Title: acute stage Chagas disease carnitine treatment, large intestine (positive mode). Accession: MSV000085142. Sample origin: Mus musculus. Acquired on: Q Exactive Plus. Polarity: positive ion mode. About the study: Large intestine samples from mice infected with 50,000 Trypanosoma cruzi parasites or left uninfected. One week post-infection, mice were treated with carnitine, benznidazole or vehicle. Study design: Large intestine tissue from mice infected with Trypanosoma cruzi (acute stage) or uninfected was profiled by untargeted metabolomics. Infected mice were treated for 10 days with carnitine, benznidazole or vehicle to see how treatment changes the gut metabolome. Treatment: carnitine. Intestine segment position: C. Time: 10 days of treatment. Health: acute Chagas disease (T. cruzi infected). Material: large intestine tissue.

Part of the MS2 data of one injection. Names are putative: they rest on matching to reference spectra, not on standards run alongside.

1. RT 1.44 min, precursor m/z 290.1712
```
70.0657; 999 C4H8N+
84.0812; 992 C5H10N+
86.0968; 712 C5H12N+
72.0812; 494 C4H10N+
60.0451; 412 C2H6NO+
84.0449; 389 C4H6NO+
159.0761; 324 C6H11N2O3+
129.1020; 314 C6H13N2O+
67.0547; 308 C5H7+
131.0809; 305 C5H11N2O2+
81.0702; 262 C6H9+
110.0712; 257 C5H8N3+
105.0701; 225 C8H9+
93.0702; 222 C7H9+
```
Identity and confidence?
Ion C12H24N3O5+, likely [M+H]+ of C12H23N3O5; structure open. (p = 0.91)

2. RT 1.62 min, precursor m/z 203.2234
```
112.1122; 999
129.1386; 779 C7H17N2+ (*CCCCNCCCN)
84.0812; 269 C5H10N+
203.2229; 154 C10H27N4+ precursor
58.0658; 114 C3H8N+
188.0704; 82
146.0598; 74
113.1155; 70
72.0813; 63 C4H10N+
130.1422; 43
118.0651; 29
85.0288; 26
60.0450; 20
144.0809; 16
```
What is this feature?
Neutral formula C10H26N4 ([M+H]+); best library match Spermine, SMILES C(CCNCCCN)CNCCCN.

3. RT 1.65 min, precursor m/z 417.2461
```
86.0968; 999 C5H12N+
417.2449; 917 C17H33N6O6+ precursor
70.0657; 503 C4H8N+
175.1188; 186 C6H15N4O2+
84.0813; 153 C5H10N+
116.0706; 105 C5H10NO2+
60.0451; 103 C2H6NO+
158.0924; 76 C6H12N3O2+
69.0705; 76 C5H9+
60.0563; 74
72.0814; 68 C4H10N+
156.1127; 64 C7H14N3O+
84.0448; 62 C4H6NO+
129.1024; 61 C6H13N2O+
```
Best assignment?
Ion C17H33N6O6+, likely [M+H]+ of C17H32N6O6; structure open. Class: Polypeptides. (p = 0.99)

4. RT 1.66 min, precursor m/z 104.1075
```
104.1073; 999 C5H14NO+ precursor
58.0658; 303 C3H8N+
60.0814; 235 C3H10N+
60.0451; 199 C2H6NO+
71.0735; 126
87.0445; 93
72.0813; 75 C4H10N+
56.9655; 69
85.0289; 61
57.0580; 54
86.0605; 50
84.9601; 36
56.0502; 33 C3H6N+
85.0890; 33
```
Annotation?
The ion is C5H14NO+. (p = 0.92)

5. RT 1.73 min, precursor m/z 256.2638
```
256.2630; 999 C16H34NO+ precursor
104.1072; 292
57.0706; 288 C4H9+
69.0705; 231 C5H9+
81.0703; 184 C6H9+
70.0657; 182
95.0859; 180 C7H11+
83.0859; 167 C6H11+
55.0549; 165 C4H7+
84.0812; 163
71.0861; 154 C5H11+
86.0968; 137
88.0761; 135
67.0548; 119 C5H7+
```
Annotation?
The ion is C16H34NO+. (p = 0.98)

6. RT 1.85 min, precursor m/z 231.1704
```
72.0813; 999 C4H10N+
86.0968; 720 C5H12N+
85.0288; 579 C4H5O2+
231.1714; 189 C11H23N2O3+ precursor
128.9507; 178
70.0657; 161 C4H8N+
84.0811; 152 C5H10N+
55.0549; 128 C4H7+
91.0545; 84 C7H7+
67.0546; 84 C5H7+
56.9654; 83
86.0062; 83
81.0700; 80 C6H9+
214.1429; 73
```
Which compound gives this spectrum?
Ion C11H23N2O3+, likely [M+H]+ of C11H22N2O3; structure open. (p = 0.93)

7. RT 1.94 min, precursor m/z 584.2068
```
325.0992; 999
147.0584; 463 C5H11N2OS+
70.0657; 380 C4H8N+
231.0428; 344
454.1417; 276
177.0327; 261 C5H9N2O3S+
118.0323; 241 C4H8NOS+
149.0741; 235 C5H13N2OS+
84.0449; 200 C4H6NO+
84.0811; 199 C5H10N+
185.0379; 184 C7H9N2O2S+
130.0498; 128 C5H8NO3+
71.0608; 114 C3H7N2+
131.0452; 108 C4H7N2O3+
```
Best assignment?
Ion C21H38N5O10S2+, likely [M+H]+ of C21H37N5O10S2; structure open. (p = 0.94).
Candidates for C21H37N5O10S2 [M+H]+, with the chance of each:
- CC(C)(CO)C(O)C(=O)NCCC(=O)NCCSSCC(NC(=O)CCC(N)C(=O)O)C(=O)NCC(=O)O (in silico) 23%
- none of these 77%

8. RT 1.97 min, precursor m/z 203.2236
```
112.1122; 999
129.1386; 784 C7H17N2+ (*CCCCNCCCN)
84.0812; 283 C5H10N+
203.2229; 141 C10H27N4+ precursor
85.0289; 110
58.0658; 103 C3H8N+
113.1156; 65
72.0813; 63 C4H10N+
130.1424; 58
60.0451; 35
188.0703; 35
86.0968; 32
146.0602; 29
70.0657; 21 C4H8N+
```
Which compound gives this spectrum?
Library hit: Spermine; C10H26N4; [M+H]+; NCCCNCCCCNCCCN.

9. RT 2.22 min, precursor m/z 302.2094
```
86.0968; 999 C5H12N+
157.1334; 481 C8H17N2O+
72.0813; 479 C4H10N+
70.0657; 365 C4H8N+
185.1284; 297 C9H17N2O2+
143.1178; 168 C7H15N2O+
84.0812; 164 C5H10N+
171.1126; 115 C8H15N2O2+
129.1022; 84 C6H13N2O+
110.0714; 84 C5H8N3+
120.0809; 61 C8H10N+
56.0501; 48 C3H6N+
87.1002; 48
118.0863; 44 C5H12NO2+
```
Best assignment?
Ion C14H28N3O4+, likely [M+H]+ of C14H27N3O4; structure open. (p = 0.99).
Candidates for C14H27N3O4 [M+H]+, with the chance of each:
- Ala-Ile-Val, CCC(C)C(NC(=O)C(C)N)C(=O)NC(C(=O)O)C(C)C 8%
- Ala-Val-Ile, CCC(C)C(NC(=O)C(NC(=O)C(C)N)C(C)C)C(=O)O 7%
- none of these 85%

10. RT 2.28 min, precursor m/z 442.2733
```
206.1173; 999 C12H16NO2+
72.0813; 991 C4H10N+
70.0657; 925 C4H8N+
442.2694; 892 C25H36N3O4+ precursor
107.0493; 806 C7H7O+
86.0968; 531 C5H12N+
84.0812; 332 C5H10N+
205.1334; 202 C12H17N2O+
129.1022; 201 C6H13N2O+
110.0714; 158 C5H8N3+
207.1205; 126
84.0448; 112 C4H6NO+
120.0807; 112 C8H10N+
149.0598; 90 C9H9O2+
```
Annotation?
Ion C25H36N3O4+, likely [M+H]+ of C25H35N3O4; structure open. Class: Phenols. (p = 0.93).
Candidates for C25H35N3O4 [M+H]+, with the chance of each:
- NCCCCN(CCCNC(=O)CCc1ccc(O)cc1)C(=O)CCc1ccc(O)cc1 (in silico) 17%
- O=C(CCc1ccc(O)cc1)NCCCCNCCCNC(=O)CCc1ccc(O)cc1 (in silico) 3%
- none of these 80%

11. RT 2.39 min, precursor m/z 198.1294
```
91.0546; 999 C7H7+
154.1224; 184
109.0650; 140
137.0960; 122
198.1279; 99 C14H16N+ precursor
81.0703; 78 C6H9+
92.0579; 76
67.0548; 69 C5H7+
128.9507; 68
109.1013; 65 C8H13+
70.0657; 65 C4H8N+
95.0859; 65 C7H11+
69.0704; 62 C5H9+
86.0969; 53
```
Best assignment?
The ion is C14H16N+. (p = 0.92)

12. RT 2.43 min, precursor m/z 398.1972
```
234.1485; 999 C14H20NO2+
257.1742; 876
70.0657; 767 C4H8N+
380.1826; 626
95.0859; 525 C7H11+
81.0704; 519 C6H9+
84.0812; 517 C5H10N+
86.0968; 399 C5H12N+
362.1718; 316
337.1403; 294
67.0548; 287 C5H7+
62.0607; 264 C2H8NO+
208.1692; 229 C13H22NO+
72.0813; 222 C4H10N+
```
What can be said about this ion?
Precursor ion composition C23H28NO5+; no structure assigned.

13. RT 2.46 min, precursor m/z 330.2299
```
109.1013; 999 C8H13+
330.2265; 879 C17H32NO5+ precursor
210.1850; 843 C13H24NO+
67.0548; 712 C5H7+
85.0288; 504 C4H5O2+
81.0703; 401 C6H9+
95.0858; 337 C7H11+
268.1720; 278
70.0657; 276 C4H8N+
84.0812; 264 C5H10N+
93.0702; 242 C7H9+
107.0857; 201 C8H11+
166.0651; 201
127.1117; 194 C8H15O+
```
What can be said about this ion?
The ion is C17H32NO5+. (p = 0.91)

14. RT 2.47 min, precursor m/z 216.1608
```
198.1487; 999 C11H20NO2+
69.0704; 378 C5H9+
135.1167; 294 C10H15+
95.0859; 197 C7H11+
170.0812; 188
152.1432; 185 C10H18N+
81.0703; 176 C6H9+
67.0548; 160 C5H7+
93.0702; 148 C7H9+
199.1519; 141
153.1271; 129 C10H17O+
107.0857; 127 C8H11+
79.0547; 116 C6H7+
55.0549; 106 C4H7+
```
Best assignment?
Ion C11H22NO3+, likely [M+H]+ of C11H21NO3; structure open. (p = 0.92)

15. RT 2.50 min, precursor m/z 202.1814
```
112.1122; 999 C7H14N+
86.0968; 871 C5H12N+
129.1386; 813
85.0288; 799 C4H5O2+
149.1324; 504 C11H17+
69.0704; 497 C5H9+
83.0860; 407 C6H11+
55.0549; 388 C4H7+
132.1019; 354 C6H14NO2+
84.0812; 340 C5H10N+
81.0703; 329 C6H9+
167.1428; 327 C11H19O+
60.0451; 323 C2H6NO+
138.0547; 316
```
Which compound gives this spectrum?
The ion is C11H24NO2+. (p = 0.92)

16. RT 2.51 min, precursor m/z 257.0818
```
123.0441; 999 C7H7O2+
257.0803; 859 C15H13O4+ precursor
95.0494; 560 C6H7O+ (*c1ccc(O)cc1)
163.0388; 445 C9H7O3+ (*C1COc2cc(O)ccc2C1=O)
107.0493; 443 C7H7O+
255.0648; 298
135.0440; 193 C8H7O2+
137.0231; 173 C7H5O3+
124.0474; 64
199.0747; 50 C13H11O2+
104.1069; 49
164.0413; 38
91.0546; 37 C7H7+ benzyl/tropylium
121.0649; 37 C8H9O+
```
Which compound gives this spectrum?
Dihydrodaidzein, C15H12O4, [M+H]+, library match (level 2). SMILES c12ccc(O)cc1OCC(c1ccc(O)cc1)C2=O

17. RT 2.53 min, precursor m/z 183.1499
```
72.0813; 999 C4H10N+
100.0760; 388 C5H10NO+
57.0706; 243 C4H9+
156.1382; 68 C9H18NO+
83.0496; 57 C5H7O+
113.9638; 50
55.0550; 41 C4H7+
73.0846; 40
101.0792; 21
72.9376; 21
84.0812; 18
141.9585; 17
56.9429; 16
183.1490; 13 C10H19N2O+ precursor
```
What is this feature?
The ion is C10H19N2O+. (p = 1.00)

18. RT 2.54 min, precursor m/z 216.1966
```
163.1480; 999 C12H19+
83.0860; 827 C6H11+
69.0705; 682 C5H9+
55.0550; 644 C4H7+
181.1585; 629 C12H21O+
97.1015; 533 C7H13+
81.0704; 480 C6H9+
107.0858; 392 C8H11+
95.0859; 359 C7H11+
198.1851; 357 C12H24NO+
121.1013; 282 C9H13+
57.0706; 263 C4H9+
97.0651; 260 C6H9O+
93.0703; 246 C7H9+
```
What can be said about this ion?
The ion is C12H26NO2+. (p = 1.00)

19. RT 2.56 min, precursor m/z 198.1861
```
83.0859; 999 C6H11+
163.1479; 902 C12H19+
55.0549; 892 C4H7+
69.0704; 858 C5H9+
198.1851; 781 C12H24NO+ precursor
81.0703; 723 C6H9+
97.1015; 631 C7H13+
95.0858; 551 C7H11+
107.0857; 510 C8H11+
181.1584; 490 C12H21O+
91.0546; 458 C7H7+
57.0706; 439 C4H9+
67.0548; 395 C5H7+
97.0651; 344 C6H9O+
```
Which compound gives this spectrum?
The ion is C12H24NO+. Class: Fatty Acyls. (p = 1.00)

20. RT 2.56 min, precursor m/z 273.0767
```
273.0752; 999 C15H13O5+ precursor
123.0441; 868 C7H7O2+
271.0595; 598
95.0495; 404 C6H7O+
107.0493; 371 C7H7O+
179.0336; 354 C9H7O4+
151.0388; 258 C8H7O3+
153.0181; 254 C7H5O4+
255.0647; 185 C15H11O4+
227.0699; 180 C14H11O3+
91.0545; 140 C7H7+
121.0284; 130 C7H5O2+
81.0704; 105
95.0858; 103
```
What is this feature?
Ion C15H13O5+, likely [M+H]+ of C15H12O5; structure open. (p = 0.92).
Candidates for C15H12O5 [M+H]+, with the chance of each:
- BIDD:ER0071, O=C1c2c(O)cc(O)cc2OCC1c1ccc(O)cc1 52%
- 6-Hydroxydihydrodaidzein, O=C1c2cc(O)c(O)cc2OCC1c1ccc(O)cc1 18%
- 8-Hydroxydihydrodaidzein, O=C1c2ccc(O)c(O)c2OCC1c1ccc(O)cc1 5%
- 7,8-dihydroxy-3-(4-hydroxyphenyl)-3,4-dihydrochromen-2-one, O=C1Oc2c(ccc(O)c2O)CC1c1ccc(O)cc1 4%
- none of these 21%

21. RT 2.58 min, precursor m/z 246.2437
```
246.2423; 999 C14H32NO2+ precursor
88.0761; 158
227.1832; 154
70.0657; 116
106.0865; 88
57.0706; 74 C4H9+
228.2320; 63 C14H30NO+
85.0288; 45
102.0917; 41
81.0703; 41 C6H9+
181.1779; 32
69.0704; 31 C5H9+
55.0549; 28 C4H7+
71.0860; 27 C5H11+
```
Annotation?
The ion is C14H32NO2+. (p = 0.99)

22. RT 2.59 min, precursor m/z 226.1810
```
226.1798; 999 C13H24NO2+ precursor
180.1745; 504 C12H22N+
83.0859; 381 C6H11+
81.0703; 373 C6H9+
55.0549; 308 C4H7+
95.0858; 291 C7H11+
163.1479; 253 C12H19+
69.0704; 240 C5H9+
107.0857; 204 C8H11+
97.1015; 203 C7H13+
208.1692; 176
121.1012; 171 C9H13+
93.0702; 170 C7H9+
67.0548; 168 C5H7+
```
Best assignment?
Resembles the [M+H-H2O]+ spectrum of FA 13:1;O2 (m/z 227.1642); the precursor differs by +HN -O. 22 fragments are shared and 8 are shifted. That gives C13H24NO2+. Likely change: O replaced by NH (such as acid to amide). Treat the relationship as a lead only.

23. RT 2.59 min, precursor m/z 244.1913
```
226.1798; 999 C13H24NO2+
180.1745; 185 C12H22N+
83.0859; 164 C6H11+
81.0703; 149 C6H9+
227.1833; 138
55.0549; 129 C4H7+
95.0858; 125 C7H11+
163.1478; 102 C12H19+
107.0857; 93 C8H11+
97.1015; 92 C7H13+
69.0704; 91 C5H9+
208.1694; 91 C13H22NO+
121.1012; 77 C9H13+
67.0548; 63 C5H7+
```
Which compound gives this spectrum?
Ion C13H26NO3+, likely [M+H]+ of C13H25NO3; structure open. (p = 0.97).
Candidates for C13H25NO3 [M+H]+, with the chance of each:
- 13-amino-13-oxotridecanoic acid, NC(=O)CCCCCCCCCCCC(=O)O (in silico) 21%
- none of these 79%

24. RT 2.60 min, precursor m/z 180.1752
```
180.1745; 999 C12H22N+ precursor
81.0703; 334 C6H9+
93.0702; 264 C7H9+
121.1013; 224 C9H13+
55.0549; 223 C4H7+
95.0858; 214 C7H11+
107.0857; 212 C8H11+
79.0547; 209 C6H7+
67.0548; 204 C5H7+
91.0545; 204 C7H7+
69.0704; 183 C5H9+
83.0860; 150 C6H11+
136.0757; 145
163.1478; 145 C12H19+
```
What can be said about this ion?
The ion is C12H22N+. (p = 1.00)

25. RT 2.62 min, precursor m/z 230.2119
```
69.0704; 999 C5H9+
177.1636; 912 C13H21+
55.0549; 708 C4H7+
195.1741; 682 C13H23O+
83.0859; 647 C6H11+
97.1014; 587 C7H13+
95.0858; 531 C7H11+
121.1012; 465 C9H13+
81.0703; 438 C6H9+
212.2005; 372 C13H26NO+
57.0706; 363 C4H9+
93.0702; 292 C7H9+
135.1167; 277 C10H15+
230.2110; 269 C13H28NO2+ precursor
```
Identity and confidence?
Ion C13H28NO2+, likely [M+H]+ of C13H27NO2; structure open. Class: Fatty Acyls. (p = 0.82).
Candidates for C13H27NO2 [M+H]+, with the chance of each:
- NC(=O)CCCCCCCCCCCCO (in silico) 7%
- 13-amino-tridecanoic acid, NCCCCCCCCCCCCC(=O)O 5%
- 12-aminotridecanoic acid, CC(N)CCCCCCCCCCC(=O)O 5%
- none of these 83%

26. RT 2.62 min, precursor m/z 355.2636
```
355.2630; 999 C24H35O2+ precursor
159.1166; 226 C12H15+
81.0703; 220 C6H9+
105.0701; 212 C8H9+
95.0858; 179 C7H11+
93.0702; 168 C7H9+
145.1011; 158 C11H13+
119.0857; 155 C9H11+
107.0856; 146 C8H11+
133.1011; 134 C10H13+
147.1167; 121 C11H15+
131.0856; 120 C10H11+
161.1324; 117 C12H17+
173.1323; 107 C13H17+
```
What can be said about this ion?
The ion is C24H35O2+. May be an in-source fragment. (p = 1.00)

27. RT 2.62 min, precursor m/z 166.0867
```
120.0808; 999 C8H10N+
84.9601; 226
121.0842; 81
103.0545; 67 C8H7+
166.0861; 52 C9H12NO2+ precursor
124.0505; 51
93.0702; 32 C7H9+
131.0492; 29 C9H7O+
79.0546; 24 C6H7+
107.0492; 24 C7H7O+
137.0599; 20
107.0857; 19
91.0545; 17 C7H7+
125.9862; 16
```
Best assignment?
Level 3: C9H11NO2 | [M+H]+ | Phenylalanine or isomer | NC(Cc1ccccc1)C(=O)O

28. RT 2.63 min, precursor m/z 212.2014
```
69.0704; 999 C5H9+
95.0858; 980 C7H11+
212.2005; 771 C13H26NO+ precursor
81.0703; 745 C6H9+
55.0549; 742 C4H7+
83.0860; 718 C6H11+
97.1015; 613 C7H13+
177.1636; 538 C13H21+
67.0548; 454 C5H7+
121.1013; 419
57.0706; 394 C4H9+
195.1741; 375 C13H23O+
107.0858; 357 C8H11+
93.0702; 334 C7H9+
```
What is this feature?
The ion is C13H26NO+. (p = 1.00)

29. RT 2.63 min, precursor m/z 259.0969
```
121.0649; 999 C8H9O+ (*C(C)c1ccc(O)cc1)
149.0596; 999 C9H9O2+ (*C(=O)C(C)c1ccc(O)cc1)
165.0545; 212 C9H9O3+ (*C(C)C(=O)c1ccc(O)cc1O)
137.0596; 205 C8H9O2+
259.0959; 173 C15H15O4+ precursor
93.0702; 111 C7H9+
119.0493; 106 C8H7O+
150.0630; 94
107.0493; 81 C7H7O+
213.0908; 81 C14H13O2+
91.0546; 77 C7H7+ benzyl/tropylium
122.0681; 76
103.0545; 64 C8H7+
241.0854; 42 C15H13O3+
```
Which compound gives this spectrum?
[M+H]+ of C15H14O4: O-Desmethylangolensin, CC(C(=O)c1ccc(O)cc1O)c1ccc(O)cc1. (p = 0.95).
Candidates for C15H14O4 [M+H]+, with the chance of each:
- O-Desmethylangolensin, CC(C(=O)c1ccc(O)cc1O)c1ccc(O)cc1 95%
- none of these 5%

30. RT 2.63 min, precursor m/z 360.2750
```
85.0288; 999 C4H5O2+
360.2742; 494 C19H38NO5+ precursor
60.0814; 103 C3H10N+
81.0703; 84 C6H9+
95.0858; 70 C7H11+
91.0546; 69 C7H7+
93.0702; 66 C7H9+
69.0704; 63 C5H9+
67.0548; 61 C5H7+
79.0548; 57 C6H7+
105.0701; 52 C8H9+
83.0859; 51 C6H11+
55.0549; 50 C4H7+
119.0856; 47 C9H11+
```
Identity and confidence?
[M+H]+ of CAR 12:0;O, C19H37NO5 (rule-based lipid annotation).
